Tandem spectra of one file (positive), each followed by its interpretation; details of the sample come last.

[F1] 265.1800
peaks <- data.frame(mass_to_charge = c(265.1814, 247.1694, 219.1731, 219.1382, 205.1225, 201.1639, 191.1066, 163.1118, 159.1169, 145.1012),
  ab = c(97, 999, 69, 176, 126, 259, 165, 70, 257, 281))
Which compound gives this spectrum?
Ion C16H25O3+, likely [M+H]+ of C16H24O3; structure open. tR 569 s.
Peak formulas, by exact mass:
159.1169 C12H15+ (loss of C4H10O3)
163.1118 C11H15O+ (loss of C5H10O2)
191.1066 C12H15O2+ (loss of C4H10O)
201.1639 C15H21+ (loss of CH2O2 + H2O)
205.1225 C13H17O2+ (loss of C3H8O)
219.1382 C14H19O2+ (loss of C2H6O)
247.1694 C16H23O2+ (loss of H2O)
265.1814 C16H25O3+ precursor

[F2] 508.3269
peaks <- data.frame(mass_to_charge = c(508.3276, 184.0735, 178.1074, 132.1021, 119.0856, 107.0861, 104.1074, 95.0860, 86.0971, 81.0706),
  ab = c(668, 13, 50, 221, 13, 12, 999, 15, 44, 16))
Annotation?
The ion is C28H46NO7+. tR 566 s.
Peak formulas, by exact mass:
86.0971 C5H12N+
104.1074 C5H14NO+
132.1021 C6H14NO2+
178.1074 C7H16NO4+
508.3276 C28H46NO7+ precursor

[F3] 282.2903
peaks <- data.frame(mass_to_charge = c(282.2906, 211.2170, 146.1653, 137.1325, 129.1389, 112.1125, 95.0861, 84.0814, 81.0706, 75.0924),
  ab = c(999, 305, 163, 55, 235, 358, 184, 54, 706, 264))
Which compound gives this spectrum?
Ion C17H36N3+, likely [M+H]+ of C17H35N3; structure open. tR 563 s.
Ranked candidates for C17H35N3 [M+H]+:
CC(C)=CCCC(C)=CCNCCCNCCCCN (in silico): 0.08
CC(C)=CCCC(C)=CCNCCCCNCCCN (in silico): 0.06
other: 0.86
Peak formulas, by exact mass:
75.0924 C3H11N2+
81.0706 C6H9+
84.0814 C5H10N+ (loss of C12H26N2)
95.0861 C7H11+ (loss of C10H25N3)
112.1125 C7H14N+ (loss of C10H22N2)
129.1389 C7H17N2+ (loss of C10H19N)
137.1325 C10H17+ (loss of C7H19N3)
146.1653 C7H20N3+ (loss of C10H16)
211.2170 C13H27N2+ (loss of C4H9N)
282.2906 C17H36N3+ precursor

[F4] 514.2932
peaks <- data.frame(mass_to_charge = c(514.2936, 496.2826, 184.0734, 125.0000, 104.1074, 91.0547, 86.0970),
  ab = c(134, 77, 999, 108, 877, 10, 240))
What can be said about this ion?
Level 3: LPC 18:5 | C26H44NO7P | [M+H]+. tR 563 s.
Peak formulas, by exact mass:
86.0970 C5H12N+
104.1074 C5H14NO+
125.0000 C2H6O4P+
184.0734 C5H15NO4P+
496.2826 C26H43NO6P+ (loss of H2O)
514.2936 C26H45NO7P+ precursor

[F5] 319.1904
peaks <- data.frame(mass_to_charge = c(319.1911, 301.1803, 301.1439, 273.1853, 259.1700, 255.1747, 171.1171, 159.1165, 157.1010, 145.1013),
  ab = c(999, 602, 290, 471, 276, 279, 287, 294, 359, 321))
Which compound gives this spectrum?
The ion is C19H27O4+. tR 535 s.
Peak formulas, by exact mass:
157.1010 C12H13+ (loss of C7H14O4)
159.1165 C12H15+ (loss of C7H12O4)
171.1171 C13H15+ (loss of C6H12O4)
255.1747 C18H23O+ (loss of CH2O2 + H2O)
259.1700 C17H23O2+ (loss of C2H4O2)
273.1853 C18H25O2+ (loss of CH2O2)
301.1803 C19H25O3+ (loss of H2O)
319.1911 C19H27O4+ precursor

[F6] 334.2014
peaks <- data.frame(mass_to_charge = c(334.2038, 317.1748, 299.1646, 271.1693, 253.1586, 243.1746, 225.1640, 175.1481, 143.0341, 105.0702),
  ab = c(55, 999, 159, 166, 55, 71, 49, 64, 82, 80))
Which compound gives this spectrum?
Ion C19H28NO4+, likely [M+NH4]+ of C19H24O4; structure open. tR 569 s.
Peak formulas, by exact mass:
105.0702 C8H9+
143.0341 C6H7O4+ (loss of C13H21N)
175.1481 C13H19+ (loss of C6H9NO4)
225.1640 C17H21+ (loss of C2H7NO4)
243.1746 C17H23O+ (loss of C2H5NO3)
271.1693 C18H23O2+ (loss of CH5NO2)
299.1646 C19H23O3+ (loss of H2O + NH3)
317.1748 C19H25O4+ (loss of NH3)
334.2038 C19H28NO4+ precursor

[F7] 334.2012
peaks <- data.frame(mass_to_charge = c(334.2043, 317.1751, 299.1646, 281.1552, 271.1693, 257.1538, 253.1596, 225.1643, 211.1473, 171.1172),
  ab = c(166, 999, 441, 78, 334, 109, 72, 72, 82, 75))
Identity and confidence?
Ion C19H28NO4+, likely [M+NH4]+ of C19H24O4; structure open. tR 549 s.
Peak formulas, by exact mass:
171.1172 C13H15+ (loss of C6H13NO4)
225.1643 C17H21+ (loss of C2H7NO4)
253.1596 C18H21O+ (loss of CH7NO3)
257.1538 C17H21O2+ (loss of C2H7NO2)
271.1693 C18H23O2+ (loss of CH5NO2)
281.1552 C19H21O2+ (loss of 2 H2O + NH3)
299.1646 C19H23O3+ (loss of H2O + NH3)
317.1751 C19H25O4+ (loss of NH3)
334.2043 C19H28NO4+ precursor

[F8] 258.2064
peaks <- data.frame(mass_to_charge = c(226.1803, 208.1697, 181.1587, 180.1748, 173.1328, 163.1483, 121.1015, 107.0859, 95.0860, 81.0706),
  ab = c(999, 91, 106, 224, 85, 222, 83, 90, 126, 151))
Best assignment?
The ion is C14H28NO3+. tR 549 s.
Peak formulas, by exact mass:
81.0706 C6H9+ (loss of C8H19NO3)
95.0860 C7H11+ (loss of C7H17NO3)
107.0859 C8H11+ (loss of C6H17NO3)
121.1015 C9H13+ (loss of C5H15NO3)
163.1483 C12H19+ (loss of C2H9NO3)
173.1328 C13H17+ (loss of CH11NO3)
180.1748 C12H22N+ (loss of C2H6O3)
181.1587 C12H21O+ (loss of C2H7NO2)
208.1697 C13H22NO+ (loss of CH6O2)
226.1803 C13H24NO2+ (loss of CH4O)

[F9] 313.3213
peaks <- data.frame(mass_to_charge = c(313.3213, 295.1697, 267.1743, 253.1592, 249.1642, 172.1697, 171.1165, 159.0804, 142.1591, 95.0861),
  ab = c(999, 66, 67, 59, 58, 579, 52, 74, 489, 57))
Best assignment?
Ion C19H41N2O+, likely [M+H]+ of C19H40N2O; structure open. tR 573 s.
Peak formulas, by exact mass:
95.0861 C7H11+
142.1591 C9H20N+ (loss of C10H21NO)
172.1697 C10H22NO+ (loss of C9H19N)
313.3213 C19H41N2O+ precursor

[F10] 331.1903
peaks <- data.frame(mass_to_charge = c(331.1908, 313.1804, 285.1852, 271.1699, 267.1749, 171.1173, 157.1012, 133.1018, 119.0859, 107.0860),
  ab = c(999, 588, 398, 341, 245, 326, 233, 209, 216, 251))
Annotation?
The ion is C20H27O4+. tR 547 s.
Peak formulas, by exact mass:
107.0860 C8H11+
119.0859 C9H11+
133.1018 C10H13+ (loss of C10H14O4)
157.1012 C12H13+ (loss of C8H14O4)
171.1173 C13H15+ (loss of C7H12O4)
267.1749 C19H23O+ (loss of CH2O2 + H2O)
271.1699 C18H23O2+ (loss of C2H4O2)
285.1852 C19H25O2+ (loss of CH2O2)
313.1804 C20H25O3+ (loss of H2O)
331.1908 C20H27O4+ precursor

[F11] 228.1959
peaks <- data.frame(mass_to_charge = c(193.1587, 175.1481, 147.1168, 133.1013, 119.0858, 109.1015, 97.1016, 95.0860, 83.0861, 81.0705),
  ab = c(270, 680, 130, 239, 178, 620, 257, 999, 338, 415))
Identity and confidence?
The ion is C13H26NO2+. tR 562 s.
Peak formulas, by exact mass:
81.0705 C6H9+ (loss of C7H17NO2)
83.0861 C6H11+ (loss of C7H15NO2)
95.0860 C7H11+ (loss of C6H15NO2)
97.1016 C7H13+ (loss of C6H13NO2)
109.1015 C8H13+ (loss of C5H13NO2)
119.0858 C9H11+ (loss of C4H15NO2)
133.1013 C10H13+ (loss of C3H13NO2)
147.1168 C11H15+ (loss of C2H11NO2)
175.1481 C13H19+ (loss of 2 H2O + NH3)
193.1587 C13H21O+ (loss of H2O + NH3)

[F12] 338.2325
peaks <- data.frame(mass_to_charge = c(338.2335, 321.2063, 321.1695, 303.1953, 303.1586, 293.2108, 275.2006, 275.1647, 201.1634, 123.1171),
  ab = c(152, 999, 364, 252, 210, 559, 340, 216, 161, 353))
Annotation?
Ion C19H32NO4+, likely [M+NH4]+ of C19H28O4; structure open. tR 560 s.
Peak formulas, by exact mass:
123.1171 C9H15+
275.1647 C17H23O3+ (loss of C2H9NO)
275.2006 C18H27O2+ (loss of CH5NO2)
321.2063 C19H29O4+ (loss of NH3)
338.2335 C19H32NO4+ precursor

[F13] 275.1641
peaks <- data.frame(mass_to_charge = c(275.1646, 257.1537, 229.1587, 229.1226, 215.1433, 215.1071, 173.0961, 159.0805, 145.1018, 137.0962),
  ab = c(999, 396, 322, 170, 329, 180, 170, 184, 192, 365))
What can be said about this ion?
The ion is C17H23O3+. tR 543 s.
Peak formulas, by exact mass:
137.0962 C9H13O+ (loss of C8H10O2)
159.0805 C11H11O+ (loss of C6H12O2)
173.0961 C12H13O+ (loss of C5H10O2)
215.1071 C14H15O2+ (loss of C3H8O)
215.1433 C15H19O+ (loss of C2H4O2)
229.1226 C15H17O2+ (loss of C2H6O)
229.1587 C16H21O+ (loss of CH2O2)
257.1537 C17H21O2+ (loss of H2O)
275.1646 C17H23O3+ precursor

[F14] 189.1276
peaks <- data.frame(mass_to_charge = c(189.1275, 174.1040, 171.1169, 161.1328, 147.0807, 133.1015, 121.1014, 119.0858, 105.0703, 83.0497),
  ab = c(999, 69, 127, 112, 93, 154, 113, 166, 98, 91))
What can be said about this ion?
The ion is C13H17O+. tR 556 s.
Peak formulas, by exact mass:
83.0497 C5H7O+ (loss of C8H10)
105.0703 C8H9+ (loss of C5H8O)
119.0858 C9H11+ (loss of C4H6O)
121.1014 C9H13+ (loss of C4H4O)
133.1015 C10H13+ (loss of C3H4O)
147.0807 C10H11O+ (loss of C3H6)
161.1328 C12H17+ (loss of CO)
171.1169 C13H15+ (loss of H2O)
174.1040 C12H14O+•
189.1275 C13H17O+ precursor

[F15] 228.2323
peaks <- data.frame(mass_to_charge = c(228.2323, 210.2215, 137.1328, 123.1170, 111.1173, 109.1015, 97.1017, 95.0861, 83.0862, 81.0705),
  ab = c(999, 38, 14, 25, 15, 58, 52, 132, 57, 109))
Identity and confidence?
Ion C14H30NO+, likely [M+H]+ of C14H29NO; structure open. tR 557 s.
Peak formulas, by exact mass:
81.0705 C6H9+ (loss of C8H21NO)
83.0862 C6H11+ (loss of C8H19NO)
95.0861 C7H11+ (loss of C7H19NO)
97.1017 C7H13+ (loss of C7H17NO)
109.1015 C8H13+ (loss of C6H17NO)
111.1173 C8H15+ (loss of C6H15NO)
123.1170 C9H15+ (loss of C5H15NO)
210.2215 C14H28N+ (loss of H2O)
228.2323 C14H30NO+ precursor

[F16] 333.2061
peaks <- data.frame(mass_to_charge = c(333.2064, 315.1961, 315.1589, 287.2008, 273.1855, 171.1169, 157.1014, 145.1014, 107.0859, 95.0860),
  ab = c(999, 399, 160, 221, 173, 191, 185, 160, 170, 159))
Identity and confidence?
The ion is C20H29O4+. tR 559 s.
Peak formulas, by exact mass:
95.0860 C7H11+
107.0859 C8H11+
157.1014 C12H13+ (loss of C8H16O4)
171.1169 C13H15+ (loss of C7H14O4)
273.1855 C18H25O2+ (loss of C2H4O2)
287.2008 C19H27O2+ (loss of CH2O2)
315.1961 C20H27O3+ (loss of H2O)
333.2064 C20H29O4+ precursor

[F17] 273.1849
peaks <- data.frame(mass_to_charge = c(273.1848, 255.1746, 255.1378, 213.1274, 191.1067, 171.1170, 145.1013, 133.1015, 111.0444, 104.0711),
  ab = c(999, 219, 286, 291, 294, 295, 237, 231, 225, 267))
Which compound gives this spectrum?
The ion is C18H25O2+. tR 546 s.
Peak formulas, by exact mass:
111.0444 C6H7O2+ (loss of C12H18)
133.1015 C10H13+ (loss of C8H12O2)
171.1170 C13H15+ (loss of C5H10O2)
191.1067 C12H15O2+ (loss of C6H10)
213.1274 C15H17O+ (loss of C3H8O)
255.1746 C18H23O+ (loss of H2O)
273.1848 C18H25O2+ precursor

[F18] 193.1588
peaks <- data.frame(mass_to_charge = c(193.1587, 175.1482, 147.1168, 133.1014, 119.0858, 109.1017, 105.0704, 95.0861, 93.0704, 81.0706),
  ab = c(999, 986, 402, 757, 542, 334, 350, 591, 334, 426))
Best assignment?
The ion is C13H21O+. May be an in-source fragment. tR 562 s.
Peak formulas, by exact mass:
81.0706 C6H9+ (loss of C7H12O)
93.0704 C7H9+ (loss of C6H12O)
95.0861 C7H11+ (loss of C6H10O)
105.0704 C8H9+ (loss of C5H12O)
109.1017 C8H13+ (loss of C5H8O)
119.0858 C9H11+ (loss of C4H10O)
133.1014 C10H13+ (loss of C3H8O)
147.1168 C11H15+ (loss of C2H6O)
175.1482 C13H19+ (loss of H2O)
193.1587 C13H21O+ precursor

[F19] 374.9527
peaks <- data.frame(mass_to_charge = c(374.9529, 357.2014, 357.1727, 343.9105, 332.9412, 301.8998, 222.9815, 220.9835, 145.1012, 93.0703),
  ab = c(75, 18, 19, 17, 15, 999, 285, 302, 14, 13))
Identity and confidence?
No confident match or formula. tR 536 s.

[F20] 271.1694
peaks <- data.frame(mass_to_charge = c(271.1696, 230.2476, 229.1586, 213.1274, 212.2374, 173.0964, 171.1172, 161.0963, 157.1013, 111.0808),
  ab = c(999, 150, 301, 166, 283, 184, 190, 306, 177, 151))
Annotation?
The ion is C18H23O2+. tR 551 s.
Peak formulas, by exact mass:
111.0808 C7H11O+ (loss of C11H12O)
157.1013 C12H13+ (loss of C6H10O2)
161.0963 C11H13O+ (loss of C7H10O)
171.1172 C13H15+ (loss of C5H8O2)
173.0964 C12H13O+ (loss of C6H10O)
213.1274 C15H17O+ (loss of C3H6O)
229.1586 C16H21O+ (loss of C2H2O)
271.1696 C18H23O2+ precursor

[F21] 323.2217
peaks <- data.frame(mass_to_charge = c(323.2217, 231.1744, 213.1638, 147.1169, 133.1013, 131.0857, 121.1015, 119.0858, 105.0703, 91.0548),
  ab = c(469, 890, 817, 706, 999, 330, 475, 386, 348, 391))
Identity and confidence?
The ion is C19H31O4+. tR 558 s.
Peak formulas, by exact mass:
91.0548 C7H7+
105.0703 C8H9+
119.0858 C9H11+
121.1015 C9H13+
131.0857 C10H11+ (loss of C9H20O4)
133.1013 C10H13+ (loss of C9H18O4)
147.1169 C11H15+ (loss of C8H16O4)
213.1638 C16H21+ (loss of C3H10O4)
231.1744 C16H23O+ (loss of C3H8O3)
323.2217 C19H31O4+ precursor

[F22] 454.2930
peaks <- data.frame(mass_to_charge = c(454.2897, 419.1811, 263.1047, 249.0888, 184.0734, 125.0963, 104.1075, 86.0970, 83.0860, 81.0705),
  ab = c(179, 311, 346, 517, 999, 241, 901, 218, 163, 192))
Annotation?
Fragments are those of a lysophosphatidylcholine. Mass fits LPC 13:0, C21H44NO7P, as [M+H]+. tR 557 s.
Peak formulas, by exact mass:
81.0705 C6H9+
83.0860 C6H11+
86.0970 C5H12N+
104.1075 C5H14NO+
125.0963 C8H13O+
184.0734 C5H15NO4P+
249.0888 C10H18O5P+
454.2897 C21H45NO7P+ precursor

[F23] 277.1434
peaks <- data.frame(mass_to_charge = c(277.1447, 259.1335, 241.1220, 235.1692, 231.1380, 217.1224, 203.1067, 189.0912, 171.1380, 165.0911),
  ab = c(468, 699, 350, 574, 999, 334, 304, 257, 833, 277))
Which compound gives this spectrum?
The ion is C16H21O4+. tR 541 s.
Peak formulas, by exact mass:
165.0911 C10H13O2+ (loss of C6H8O2)
189.0912 C12H13O2+ (loss of C4H8O2)
203.1067 C13H15O2+ (loss of C3H6O2)
217.1224 C14H17O2+ (loss of C2H4O2)
231.1380 C15H19O2+ (loss of CH2O2)
259.1335 C16H19O3+ (loss of H2O)
277.1447 C16H21O4+ precursor

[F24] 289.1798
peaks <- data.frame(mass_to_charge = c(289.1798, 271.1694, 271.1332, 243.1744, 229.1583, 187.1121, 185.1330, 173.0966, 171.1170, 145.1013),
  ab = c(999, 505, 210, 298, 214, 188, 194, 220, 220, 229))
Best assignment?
The ion is C18H25O3+. tR 536 s.
Peak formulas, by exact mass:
171.1170 C13H15+ (loss of C5H10O3)
173.0966 C12H13O+ (loss of C6H12O2)
185.1330 C14H17+ (loss of C4H8O3)
187.1121 C13H15O+ (loss of C5H10O2)
243.1744 C17H23O+ (loss of CH2O2)
271.1694 C18H23O2+ (loss of H2O)
289.1798 C18H25O3+ precursor

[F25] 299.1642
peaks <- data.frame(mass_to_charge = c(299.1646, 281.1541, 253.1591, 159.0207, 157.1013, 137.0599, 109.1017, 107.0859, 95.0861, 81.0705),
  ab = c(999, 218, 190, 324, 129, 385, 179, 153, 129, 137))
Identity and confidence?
The ion is C19H23O3+. tR 573 s.
Peak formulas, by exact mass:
81.0705 C6H9+
95.0861 C7H11+
107.0859 C8H11+ (loss of C11H12O3)
109.1017 C8H13+ (loss of C11H10O3)
137.0599 C8H9O2+ (loss of C11H14O)
157.1013 C12H13+ (loss of C7H10O3)
253.1591 C18H21O+ (loss of CH2O2)
281.1541 C19H21O2+ (loss of H2O)
299.1646 C19H23O3+ precursor

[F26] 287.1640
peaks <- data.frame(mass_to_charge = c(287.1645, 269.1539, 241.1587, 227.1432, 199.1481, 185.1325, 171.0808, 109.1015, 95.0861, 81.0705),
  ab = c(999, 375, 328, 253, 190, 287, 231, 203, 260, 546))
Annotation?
The ion is C18H23O3+. tR 542 s.
Peak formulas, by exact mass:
81.0705 C6H9+
95.0861 C7H11+ (loss of C11H12O3)
109.1015 C8H13+ (loss of C10H10O3)
171.0808 C12H11O+ (loss of C6H12O2)
185.1325 C14H17+ (loss of C4H6O3)
199.1481 C15H19+ (loss of C3H4O3)
227.1432 C16H19O+ (loss of C2H4O2)
241.1587 C17H21O+ (loss of CH2O2)
269.1539 C18H21O2+ (loss of H2O)
287.1645 C18H23O3+ precursor

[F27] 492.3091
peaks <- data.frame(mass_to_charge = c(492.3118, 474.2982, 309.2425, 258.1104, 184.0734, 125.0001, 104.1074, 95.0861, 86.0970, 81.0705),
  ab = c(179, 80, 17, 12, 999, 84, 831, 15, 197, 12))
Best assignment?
Lipid: LPC 16:2 (C24H46NO7P, [M+H]+). tR 571 s.
Peak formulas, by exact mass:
86.0970 C5H12N+
104.1074 C5H14NO+
125.0001 C2H6O4P+
184.0734 C5H15NO4P+
474.2982 C24H45NO6P+ (loss of H2O)
492.3118 C24H47NO7P+ precursor

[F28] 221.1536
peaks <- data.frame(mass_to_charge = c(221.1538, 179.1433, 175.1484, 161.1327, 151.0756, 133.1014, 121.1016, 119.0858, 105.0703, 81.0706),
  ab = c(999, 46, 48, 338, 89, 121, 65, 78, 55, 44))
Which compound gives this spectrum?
The ion is C14H21O2+. tR 577 s.
Peak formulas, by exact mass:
81.0706 C6H9+ (loss of C8H12O2)
105.0703 C8H9+ (loss of C6H12O2)
119.0858 C9H11+ (loss of C5H10O2)
121.1016 C9H13+ (loss of C5H8O2)
133.1014 C10H13+ (loss of C4H8O2)
151.0756 C9H11O2+ (loss of C5H10)
161.1327 C12H17+ (loss of C2H4O2)
175.1484 C13H19+ (loss of CH2O2)
179.1433 C12H19O+ (loss of C2H2O)
221.1538 C14H21O2+ precursor

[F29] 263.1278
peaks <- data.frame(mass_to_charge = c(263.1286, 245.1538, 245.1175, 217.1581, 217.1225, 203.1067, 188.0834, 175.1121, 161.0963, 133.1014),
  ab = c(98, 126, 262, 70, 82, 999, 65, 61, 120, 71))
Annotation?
The ion is C15H19O4+. tR 540 s.
Peak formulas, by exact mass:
133.1014 C10H13+ (loss of C5H6O4)
161.0963 C11H13O+ (loss of C4H6O3)
175.1121 C12H15O+ (loss of C3H4O3)
203.1067 C13H15O2+ (loss of C2H4O2)
217.1225 C14H17O2+ (loss of CH2O2)
245.1175 C15H17O3+ (loss of H2O)
263.1286 C15H19O4+ precursor

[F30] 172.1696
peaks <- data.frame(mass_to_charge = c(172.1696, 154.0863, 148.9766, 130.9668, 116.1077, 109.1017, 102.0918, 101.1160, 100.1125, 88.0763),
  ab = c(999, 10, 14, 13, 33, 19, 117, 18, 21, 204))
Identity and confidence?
Ion C10H22NO+, likely [M+H]+ of C10H21NO; structure open. tR 544 s.
Ranked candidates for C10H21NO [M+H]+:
Decanamide, CCCCCCCCCC(N)=O: 0.12
N,N-Dimethyloctanamide, CCCCCCCC(=O)N(C)C: 0.07
other: 0.81
Peak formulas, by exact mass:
88.0763 C4H10NO+ (loss of C6H12)
100.1125 C6H14N+ (loss of C4H8O)
102.0918 C5H12NO+ (loss of C5H10)
109.1017 C8H13+ (loss of C2H9NO)
116.1077 C6H14NO+ (loss of C4H8)
172.1696 C10H22NO+ precursor

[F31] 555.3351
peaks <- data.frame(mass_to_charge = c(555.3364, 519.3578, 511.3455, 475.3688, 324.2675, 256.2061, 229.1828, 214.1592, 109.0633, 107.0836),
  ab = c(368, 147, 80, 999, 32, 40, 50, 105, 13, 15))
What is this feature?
No confident match or formula. tR 537 s.

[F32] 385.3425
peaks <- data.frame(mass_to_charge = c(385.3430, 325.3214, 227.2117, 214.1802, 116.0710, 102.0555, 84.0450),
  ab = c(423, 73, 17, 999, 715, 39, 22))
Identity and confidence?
Ion C22H45N2O3+, likely [M+H]+ of C22H44N2O3; structure open. tR 568 s.
Peak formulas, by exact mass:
116.0710 C5H10NO2+
214.1802 C12H24NO2+ (loss of C10H21NO)
325.3214 C20H41N2O+ (loss of C2H4O2)
385.3430 C22H45N2O3+ precursor

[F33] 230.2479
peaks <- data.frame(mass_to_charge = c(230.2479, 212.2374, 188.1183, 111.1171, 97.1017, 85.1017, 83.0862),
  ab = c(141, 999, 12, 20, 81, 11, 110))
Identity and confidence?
Ion C14H32NO+, likely [M+H]+ of C14H31NO; structure open. tR 544 s.
Peak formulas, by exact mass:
83.0862 C6H11+ (loss of C8H21NO)
97.1017 C7H13+ (loss of C7H19NO)
212.2374 C14H30N+ (loss of H2O)
230.2479 C14H32NO+ precursor

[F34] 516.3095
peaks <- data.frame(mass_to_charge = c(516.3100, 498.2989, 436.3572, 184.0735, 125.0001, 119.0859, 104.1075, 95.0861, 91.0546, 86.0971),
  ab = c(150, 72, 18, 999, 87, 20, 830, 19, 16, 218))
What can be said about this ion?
Level 3: LPC 18:4 | C26H46NO7P | [M+H]+. tR 573 s.
Peak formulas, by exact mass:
86.0971 C5H12N+
104.1075 C5H14NO+
125.0001 C2H6O4P+
184.0735 C5H15NO4P+
498.2989 C26H45NO6P+ (loss of H2O)
516.3100 C26H47NO7P+ precursor

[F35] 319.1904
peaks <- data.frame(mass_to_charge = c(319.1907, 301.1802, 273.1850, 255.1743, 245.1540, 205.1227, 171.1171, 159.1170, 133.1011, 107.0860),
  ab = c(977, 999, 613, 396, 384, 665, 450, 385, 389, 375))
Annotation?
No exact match. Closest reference: parthenolide, C=C1C(=O)OC2C1CCC(C)=CCCC1(C)OC21 ([M+H]+ 249.1485), shifted by +70.0419 (+C4H6O). Likely C19H26O4, observed as [M+H]+. The link is tentative. tR 574 s.
Peak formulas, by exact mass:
107.0860 C8H11+
133.1011 C10H13+ (loss of C9H14O4)
159.1170 C12H15+ (loss of C7H12O4)
171.1171 C13H15+ (loss of C6H12O4)
245.1540 C16H21O2+ (loss of C3H6O2)
255.1743 C18H23O+ (loss of CH2O2 + H2O)
273.1850 C18H25O2+ (loss of CH2O2)
301.1802 C19H25O3+ (loss of H2O)
319.1907 C19H27O4+ precursor

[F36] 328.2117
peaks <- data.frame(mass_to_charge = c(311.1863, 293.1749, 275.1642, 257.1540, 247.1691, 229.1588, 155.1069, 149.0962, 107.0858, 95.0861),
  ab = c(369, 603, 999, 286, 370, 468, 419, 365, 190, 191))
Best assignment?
The ion is C17H30NO5+. tR 541 s.
Peak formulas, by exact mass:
95.0861 C7H11+
107.0858 C8H11+
149.0962 C10H13O+ (loss of C7H17NO4)
155.1069 C9H15O2+ (loss of C8H15NO3)
229.1588 C16H21O+ (loss of CH9NO4)
257.1540 C17H21O2+ (loss of H9NO3)
275.1642 C17H23O3+ (loss of 2 H2O + NH3)
293.1749 C17H25O4+ (loss of H2O + NH3)
311.1863 C17H27O5+ (loss of NH3)

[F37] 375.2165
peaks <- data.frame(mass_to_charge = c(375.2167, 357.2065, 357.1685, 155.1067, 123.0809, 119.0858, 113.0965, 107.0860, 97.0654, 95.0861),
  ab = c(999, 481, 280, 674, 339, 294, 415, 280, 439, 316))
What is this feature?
Precursor ion composition C22H31O5+; no structure assigned. tR 554 s.
Peak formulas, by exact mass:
95.0861 C7H11+
97.0654 C6H9O+
107.0860 C8H11+
113.0965 C7H13O+
119.0858 C9H11+
123.0809 C8H11O+
155.1067 C9H15O2+
357.2065 C22H29O4+ (loss of H2O)
375.2167 C22H31O5+ precursor

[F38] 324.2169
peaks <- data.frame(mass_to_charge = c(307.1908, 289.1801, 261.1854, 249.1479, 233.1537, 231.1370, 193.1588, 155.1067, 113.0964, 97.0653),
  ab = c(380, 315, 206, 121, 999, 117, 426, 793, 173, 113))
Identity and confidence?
The ion is C18H30NO4+. tR 554 s.
Peak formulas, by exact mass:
97.0653 C6H9O+
113.0964 C7H13O+
155.1067 C9H15O2+ (loss of C9H15NO2)
193.1588 C13H21O+ (loss of C5H9NO3)
233.1537 C15H21O2+ (loss of C3H9NO2)
261.1854 C17H25O2+ (loss of CH5NO2)
289.1801 C18H25O3+ (loss of H2O + NH3)
307.1908 C18H27O4+ (loss of NH3)

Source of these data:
Source given for the study: environmental samples
Acquired on: Q Exactive
Preparation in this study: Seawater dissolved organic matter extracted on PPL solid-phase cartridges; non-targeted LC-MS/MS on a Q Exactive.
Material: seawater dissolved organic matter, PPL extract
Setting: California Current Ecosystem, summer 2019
Extract: PPL solid-phase extraction
Data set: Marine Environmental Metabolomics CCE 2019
